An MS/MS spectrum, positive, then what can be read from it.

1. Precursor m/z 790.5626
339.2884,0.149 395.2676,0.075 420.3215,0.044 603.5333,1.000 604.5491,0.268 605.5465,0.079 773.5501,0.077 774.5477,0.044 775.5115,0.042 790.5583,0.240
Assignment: Unassigned. RT 24.8 min.

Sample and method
Sample origin: Micromonospora aurantiaca
MS platform: micrOTOF-Q II
Preparation in this study: Cultivation in A1 liquid medium, ethyl acetate extraction, LC-MS on micrOTOF-Q II.
Run details: medium: A1 liquid medium; extract: ethyl acetate; material: culture extract
Data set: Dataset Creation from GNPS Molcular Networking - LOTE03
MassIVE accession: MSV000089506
